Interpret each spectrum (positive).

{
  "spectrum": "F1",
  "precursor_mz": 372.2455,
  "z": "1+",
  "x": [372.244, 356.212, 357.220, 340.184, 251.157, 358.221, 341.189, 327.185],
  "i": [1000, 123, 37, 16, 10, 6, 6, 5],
  "assignment": ["precursor", "C24H26N3+ loss of CH4", "C24H27N3+•", "", "C17H19N2+ loss of C8H11N", "", "", ""]
}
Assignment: Level 2: Gentian violet cation | C25H30N3 | [M]+ | CN(C)c1ccc(C(=C2C=CC(=[N+](C)C)C=C2)c2ccc(N(C)C)cc2)cc1. Belongs to Benzenoids / Benzene and substituted derivatives. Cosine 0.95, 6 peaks. tR 385 s.

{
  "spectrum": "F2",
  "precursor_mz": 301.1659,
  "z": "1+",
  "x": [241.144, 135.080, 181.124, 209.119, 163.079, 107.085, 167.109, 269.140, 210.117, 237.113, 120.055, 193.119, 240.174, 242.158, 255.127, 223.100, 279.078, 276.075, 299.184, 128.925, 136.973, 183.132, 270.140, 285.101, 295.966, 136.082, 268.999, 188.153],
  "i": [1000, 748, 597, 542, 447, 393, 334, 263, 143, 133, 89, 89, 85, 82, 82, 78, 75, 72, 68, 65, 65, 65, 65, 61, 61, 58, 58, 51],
  "assignment": ["C13H21O4+ loss of C2H4O2", "C9H11O+ loss of C6H14O5", "C11H17O2+ loss of C4H8O4", "C12H17O3+ loss of C3H8O3", "", "C8H11+ loss of C7H14O6", "", "C14H21O5+ loss of CH4O", "", "C13H17O4+ loss of C2H8O2", "", "", "", "", "", "", "", "", "", "", "", "", "", "", "", "", "", ""]
}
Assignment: Likely formula C15H24O6 ([M+H]+, ion C15H25O6+). tR 345 s.

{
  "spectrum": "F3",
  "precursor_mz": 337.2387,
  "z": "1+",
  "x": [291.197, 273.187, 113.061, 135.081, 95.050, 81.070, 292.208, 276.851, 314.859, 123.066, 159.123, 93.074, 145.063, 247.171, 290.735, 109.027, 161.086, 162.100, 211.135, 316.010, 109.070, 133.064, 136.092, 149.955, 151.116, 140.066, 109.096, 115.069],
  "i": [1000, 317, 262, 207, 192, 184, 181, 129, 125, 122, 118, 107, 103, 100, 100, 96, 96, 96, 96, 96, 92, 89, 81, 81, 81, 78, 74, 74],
  "assignment": ["C18H27O3+ loss of C2H6O", "C18H25O2+ loss of C2H8O2", "", "C9H11O+", "C6H7O+", "C6H9+", "", "", "", "C4H11O4+", "", "", "", "C16H23O2+ loss of C4H10O2", "", "", "", "", "", "", "", "", "", "", "", "", "", ""]
}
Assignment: The ion is C20H33O4+. tR 433 s.

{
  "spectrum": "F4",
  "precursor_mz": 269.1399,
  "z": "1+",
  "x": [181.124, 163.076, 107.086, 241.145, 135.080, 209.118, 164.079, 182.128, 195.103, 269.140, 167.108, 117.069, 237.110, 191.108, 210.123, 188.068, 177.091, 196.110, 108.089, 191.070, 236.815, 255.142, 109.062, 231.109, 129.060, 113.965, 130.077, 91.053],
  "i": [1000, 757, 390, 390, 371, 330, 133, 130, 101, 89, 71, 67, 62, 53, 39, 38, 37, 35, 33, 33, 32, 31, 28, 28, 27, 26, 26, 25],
  "assignment": ["C11H17O2+ loss of C3H4O3", "C10H11O2+ loss of C4H10O3", "C8H11+ loss of C6H10O5", "C13H21O4+ loss of CO", "C9H11O+ loss of C5H10O4", "C12H17O3+ loss of C2H4O2", "", "", "C11H15O3+ loss of C3H6O2", "precursor", "C10H15O2+ loss of C4H6O3", "C9H9+ loss of C5H12O5", "", "C12H15O2+ loss of C2H6O3", "", "", "", "", "", "", "", "", "", "", "", "", "", ""]
}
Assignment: The ion is C14H21O5+. tR 350 s.

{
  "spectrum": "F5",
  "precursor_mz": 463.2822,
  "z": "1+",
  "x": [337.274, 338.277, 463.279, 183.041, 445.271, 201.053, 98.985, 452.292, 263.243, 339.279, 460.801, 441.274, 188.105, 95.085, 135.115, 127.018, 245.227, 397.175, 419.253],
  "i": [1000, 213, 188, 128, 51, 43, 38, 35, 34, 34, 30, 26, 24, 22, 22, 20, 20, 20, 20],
  "assignment": ["C21H37O3+ loss of C2H7O4P", "", "precursor", "C5H12O5P+", "C23H42O6P+ loss of H2O", "C5H14O6P+", "", "", "", "", "", "", "", "", "", "", "", "", ""]
}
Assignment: Likely formula C23H43O7P ([M+H]+, ion C23H44O7P+). Likely class: Glycerophospholipids. tR 478 s.
Ranked candidates for C23H43O7P [M+H]+: 50% CCCCCC=CCC=CCCCCCCCC(=O)OCC(O)COP(=O)(O)OCC; 4% CCCCCC=CCC=CCCCCCCCC(=O)OCC(O)COP(=O)(OC)OC (in silico); 3% CCCCCC=CCC=CCCCCCCCC(=O)OC(CO)COP(=O)(O)OCC (in silico); 43% not listed

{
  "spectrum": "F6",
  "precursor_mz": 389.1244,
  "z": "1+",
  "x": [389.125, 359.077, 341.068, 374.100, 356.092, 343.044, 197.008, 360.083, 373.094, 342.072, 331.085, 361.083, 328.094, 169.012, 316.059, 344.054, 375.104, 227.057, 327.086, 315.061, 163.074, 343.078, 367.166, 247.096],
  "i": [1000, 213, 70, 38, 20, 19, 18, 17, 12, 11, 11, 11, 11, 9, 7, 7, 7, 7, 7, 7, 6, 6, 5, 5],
  "assignment": ["precursor", "C18H15O8+ loss of C2H6", "C18H13O7+ loss of C2H8O", "C19H18O8+•", "", "", "C8H5O6+ loss of C12H16O2", "", "C19H17O8+ loss of CH4", "", "C17H15O7+ loss of C3H6O", "", "", "", "", "", "", "C10H11O6+ loss of C10H10O2", "C18H15O6+ loss of C2H6O2", "", "", "", "", ""]
}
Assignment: [M+H]+, C20H20O8, COc1ccc(-c2cc(=O)c3c(O)c(OC)c(OC)c(OC)c3o2)cc1OC, 5-Demethylnobiletin [level 2]. Compound class: Phenylpropanoids and polyketides > Flavonoids. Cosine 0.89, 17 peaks. tR 361 s.

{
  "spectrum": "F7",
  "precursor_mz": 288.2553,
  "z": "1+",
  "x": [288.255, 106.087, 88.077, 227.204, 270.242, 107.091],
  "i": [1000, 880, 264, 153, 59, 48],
  "assignment": ["precursor", "C4H12NO2+ loss of C12H22O", "C4H10NO+", "", "C16H32NO2+ loss of H2O", ""]
}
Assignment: Lauryl diethanolamide, CCCCCCCCCCCC(=O)N(CCO)CCO or a close isomer (C16H33NO3, [M+H]+). Likely class: Fatty Acyls. tR 369 s.
Ranked candidates for C16H33NO3 [M+H]+: 16% Lauryl diethanolamide, CCCCCCCCCCCC(=O)N(CCO)CCO; 84% not listed

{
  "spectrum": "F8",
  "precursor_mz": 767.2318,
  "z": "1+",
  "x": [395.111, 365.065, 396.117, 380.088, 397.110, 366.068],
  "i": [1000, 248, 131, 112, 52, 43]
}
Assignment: The ion is C40H40NaO14+. Likely class: Flavonoids. tR 341 s.

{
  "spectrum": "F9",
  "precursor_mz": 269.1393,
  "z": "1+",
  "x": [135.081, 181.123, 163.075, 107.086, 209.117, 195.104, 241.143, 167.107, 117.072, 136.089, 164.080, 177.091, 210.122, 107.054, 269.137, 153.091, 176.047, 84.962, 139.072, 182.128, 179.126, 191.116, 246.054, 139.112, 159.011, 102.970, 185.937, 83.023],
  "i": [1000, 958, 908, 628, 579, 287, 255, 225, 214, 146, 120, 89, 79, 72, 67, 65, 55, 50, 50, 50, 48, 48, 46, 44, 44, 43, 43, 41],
  "assignment": ["C9H11O+ loss of C5H10O4", "C11H17O2+ loss of C3H4O3", "C10H11O2+ loss of C4H10O3", "C8H11+ loss of C6H10O5", "C12H17O3+ loss of C2H4O2", "", "C13H21O4+ loss of CO", "C10H15O2+ loss of C4H6O3", "", "C9H12O+•", "", "C11H13O2+ loss of C3H8O3", "", "", "precursor", "C9H13O2+ loss of C5H8O3", "", "", "", "", "", "", "", "C9H15O+ loss of C5H6O4", "", "", "", ""]
}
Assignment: The ion is C14H21O5+. tR 344 s.

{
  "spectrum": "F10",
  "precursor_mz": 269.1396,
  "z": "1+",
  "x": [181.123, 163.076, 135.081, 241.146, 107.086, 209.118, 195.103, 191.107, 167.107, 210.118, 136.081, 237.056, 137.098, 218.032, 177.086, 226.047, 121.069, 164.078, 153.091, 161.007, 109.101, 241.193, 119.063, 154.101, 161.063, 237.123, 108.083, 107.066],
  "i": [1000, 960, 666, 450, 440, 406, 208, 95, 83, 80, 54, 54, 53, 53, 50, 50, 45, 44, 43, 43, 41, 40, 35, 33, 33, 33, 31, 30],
  "assignment": ["C11H17O2+ loss of C3H4O3", "C10H11O2+ loss of C4H10O3", "C9H11O+ loss of C5H10O4", "", "C8H11+ loss of C6H10O5", "C12H17O3+ loss of C2H4O2", "C11H15O3+ loss of C3H6O2", "C12H15O2+ loss of C2H6O3", "C10H15O2+ loss of C4H6O3", "", "", "", "C9H13O+ loss of C5H8O4", "", "", "", "", "", "C9H13O2+ loss of C5H8O3", "", "C8H13+ loss of C6H8O5", "", "", "", "", "", "", ""]
}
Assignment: The ion is C14H21O5+. tR 343 s.

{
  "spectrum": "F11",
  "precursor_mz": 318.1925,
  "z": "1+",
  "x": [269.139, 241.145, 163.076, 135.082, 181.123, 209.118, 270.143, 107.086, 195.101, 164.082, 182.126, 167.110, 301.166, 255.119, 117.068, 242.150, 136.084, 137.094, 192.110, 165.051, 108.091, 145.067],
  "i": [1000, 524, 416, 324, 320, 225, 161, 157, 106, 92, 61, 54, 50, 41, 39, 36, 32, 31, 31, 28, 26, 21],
  "assignment": ["C14H21O5+ loss of CH7NO", "C13H21O4+ loss of C2H7NO2", "C10H11O2+ loss of C5H17NO4", "", "C11H17O2+ loss of C4H11NO4", "C12H17O3+ loss of C3H11NO3", "", "C8H11+", "", "", "", "", "C15H25O6+ loss of NH3", "", "", "", "", "", "", "", "", ""]
}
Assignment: Likely formula C15H24O6 ([M+NH4]+, ion C15H28NO6+). tR 343 s.

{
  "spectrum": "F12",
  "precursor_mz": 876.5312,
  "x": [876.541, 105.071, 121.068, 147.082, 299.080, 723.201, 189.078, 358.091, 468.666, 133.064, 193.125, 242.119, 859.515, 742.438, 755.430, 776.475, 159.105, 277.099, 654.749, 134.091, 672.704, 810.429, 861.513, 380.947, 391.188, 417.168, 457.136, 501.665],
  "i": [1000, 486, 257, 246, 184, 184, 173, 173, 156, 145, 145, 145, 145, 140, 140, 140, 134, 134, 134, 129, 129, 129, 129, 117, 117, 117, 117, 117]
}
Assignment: Unassigned. tR 386 s.

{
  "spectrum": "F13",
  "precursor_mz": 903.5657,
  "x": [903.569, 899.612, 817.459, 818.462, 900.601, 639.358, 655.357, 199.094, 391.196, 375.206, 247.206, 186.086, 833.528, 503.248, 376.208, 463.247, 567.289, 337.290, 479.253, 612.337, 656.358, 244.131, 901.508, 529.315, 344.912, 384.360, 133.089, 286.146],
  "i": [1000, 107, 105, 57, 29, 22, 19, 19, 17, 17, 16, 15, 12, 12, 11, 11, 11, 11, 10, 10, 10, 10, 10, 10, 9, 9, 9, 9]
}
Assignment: Unassigned. tR 485 s.

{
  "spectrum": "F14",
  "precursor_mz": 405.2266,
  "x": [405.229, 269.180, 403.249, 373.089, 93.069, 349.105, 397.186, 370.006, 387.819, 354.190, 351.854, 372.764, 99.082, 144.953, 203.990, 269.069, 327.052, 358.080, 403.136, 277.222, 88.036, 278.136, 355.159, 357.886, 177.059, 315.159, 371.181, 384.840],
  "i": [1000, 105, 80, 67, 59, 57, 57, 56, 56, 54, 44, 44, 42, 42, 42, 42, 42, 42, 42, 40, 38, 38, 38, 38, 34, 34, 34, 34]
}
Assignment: No confident match or formula. tR 353 s.

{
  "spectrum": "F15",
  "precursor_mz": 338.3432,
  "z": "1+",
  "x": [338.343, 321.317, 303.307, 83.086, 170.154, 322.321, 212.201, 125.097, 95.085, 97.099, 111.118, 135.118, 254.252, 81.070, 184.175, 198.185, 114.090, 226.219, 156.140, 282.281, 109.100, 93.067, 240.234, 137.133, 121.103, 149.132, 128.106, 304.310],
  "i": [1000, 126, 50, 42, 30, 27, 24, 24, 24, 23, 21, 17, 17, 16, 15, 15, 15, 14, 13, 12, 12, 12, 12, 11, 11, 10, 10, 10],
  "assignment": ["precursor", "C22H41O+ loss of NH3", "C22H39+ loss of H2O + NH3", "C6H11+", "C10H20NO+ loss of C12H24", "", "C13H26NO+ loss of C9H18", "C8H13O+", "C7H11+", "", "C8H15+", "C10H15+", "", "C6H9+", "", "C12H24NO+ loss of C10H20", "", "C14H28NO+ loss of C8H16", "C9H18NO+ loss of C13H26", "C18H36NO+ loss of C4H8", "", "", "C15H30NO+ loss of C7H14", "C10H17+", "C9H13+", "C11H17+ loss of C11H27NO", "", ""]
}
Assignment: Likely formula C22H43NO ([M+H]+, ion C22H44NO+). Likely class: Fatty Acyls. tR 684 s.

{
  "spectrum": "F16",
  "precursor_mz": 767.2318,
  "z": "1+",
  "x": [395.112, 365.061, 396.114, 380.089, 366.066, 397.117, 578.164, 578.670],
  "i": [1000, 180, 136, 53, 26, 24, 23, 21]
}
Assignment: The ion is C40H40NaO14+. Likely class: Flavonoids. tR 342 s.

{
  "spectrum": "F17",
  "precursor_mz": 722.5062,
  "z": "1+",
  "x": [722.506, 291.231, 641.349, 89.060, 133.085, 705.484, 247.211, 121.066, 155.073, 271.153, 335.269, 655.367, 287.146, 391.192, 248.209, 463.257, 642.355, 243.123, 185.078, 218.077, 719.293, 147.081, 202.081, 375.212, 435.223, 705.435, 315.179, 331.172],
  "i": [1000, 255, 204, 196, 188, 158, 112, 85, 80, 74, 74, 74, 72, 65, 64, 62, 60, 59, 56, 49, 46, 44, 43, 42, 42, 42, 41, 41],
  "assignment": ["precursor", "C19H31O2+", "", "C4H9O2+", "", "C37H69O12+ loss of NH3", "", "C8H9O+", "C11H9N+•", "C14H23O5+", "", "", "C21H19O+", "C25H27O4+", "", "C22H39O10+", "", "C12H19O5+", "", "", "", "C10H11O+", "", "C29H27+", "C20H35O10+", "", "C16H27O6+", "C23H23O2+"]
}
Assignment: The ion is C37H72NO12+. Likely class: Phenol ethers. tR 486 s.

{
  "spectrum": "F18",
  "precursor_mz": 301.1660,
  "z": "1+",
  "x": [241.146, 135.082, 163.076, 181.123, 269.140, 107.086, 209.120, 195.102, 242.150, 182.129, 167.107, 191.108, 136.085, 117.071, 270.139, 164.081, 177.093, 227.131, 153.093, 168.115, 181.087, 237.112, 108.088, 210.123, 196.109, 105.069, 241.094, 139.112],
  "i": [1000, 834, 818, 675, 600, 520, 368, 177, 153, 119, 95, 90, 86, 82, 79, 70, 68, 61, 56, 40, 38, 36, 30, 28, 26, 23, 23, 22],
  "assignment": ["C13H21O4+ loss of C2H4O2", "C9H11O+ loss of C6H14O5", "C10H11O2+ loss of C5H14O4", "C11H17O2+ loss of C4H8O4", "C14H21O5+ loss of CH4O", "C8H11+ loss of C7H14O6", "", "C11H15O3+ loss of C4H10O3", "", "", "C10H15O2+ loss of C5H10O4", "C12H15O2+ loss of C3H10O4", "", "C9H9+ loss of C6H16O6", "", "", "", "", "", "", "", "", "", "", "", "", "", ""]
}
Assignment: Likely formula C15H24O6 ([M+H]+, ion C15H25O6+). tR 343 s.

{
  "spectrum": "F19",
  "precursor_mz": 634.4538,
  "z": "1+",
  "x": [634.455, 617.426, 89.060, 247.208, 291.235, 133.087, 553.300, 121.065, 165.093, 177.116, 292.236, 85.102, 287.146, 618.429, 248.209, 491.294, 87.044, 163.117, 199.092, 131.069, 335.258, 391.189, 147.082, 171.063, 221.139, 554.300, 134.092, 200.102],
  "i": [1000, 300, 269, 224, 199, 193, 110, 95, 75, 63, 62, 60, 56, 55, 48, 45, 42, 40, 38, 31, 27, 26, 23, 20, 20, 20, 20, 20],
  "assignment": ["precursor", "C33H61O10+ loss of NH3", "C4H9O2+", "C17H27O+", "C19H31O2+", "C6H13O3+", "", "C8H9O+", "", "C11H15NO+•", "", "C6H13+", "C21H19O+", "", "", "", "C4H7O2+", "", "", "", "C21H35O3+", "", "", "", "C10H21O5+", "", "", ""]
}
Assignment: The ion is C33H64NO10+. Likely class: Phenol ethers. tR 492 s.

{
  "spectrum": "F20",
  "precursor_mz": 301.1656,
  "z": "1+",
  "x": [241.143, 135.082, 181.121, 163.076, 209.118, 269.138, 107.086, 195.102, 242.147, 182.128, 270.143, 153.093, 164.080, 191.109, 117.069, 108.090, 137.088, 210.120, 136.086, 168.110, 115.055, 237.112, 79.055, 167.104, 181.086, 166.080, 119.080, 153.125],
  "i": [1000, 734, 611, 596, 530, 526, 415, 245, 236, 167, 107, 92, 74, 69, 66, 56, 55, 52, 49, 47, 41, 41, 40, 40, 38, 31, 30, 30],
  "assignment": ["C13H21O4+ loss of C2H4O2", "C9H11O+ loss of C6H14O5", "", "C10H11O2+ loss of C5H14O4", "C12H17O3+ loss of C3H8O3", "C14H21O5+ loss of CH4O", "C8H11+ loss of C7H14O6", "C11H15O3+ loss of C4H10O3", "", "", "", "", "", "C12H15O2+ loss of C3H10O4", "C9H9+ loss of C6H16O6", "", "", "", "", "", "C9H7+ loss of C6H18O6", "C13H17O4+ loss of C2H8O2", "", "", "", "", "", ""]
}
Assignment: Likely formula C15H24O6 ([M+H]+, ion C15H25O6+). tR 344 s.

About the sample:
Organism: Citrus sinensis
MS platform: maXis 4G
Material: leaf
Strain: Valencia orange
Extract: ethanol
Project: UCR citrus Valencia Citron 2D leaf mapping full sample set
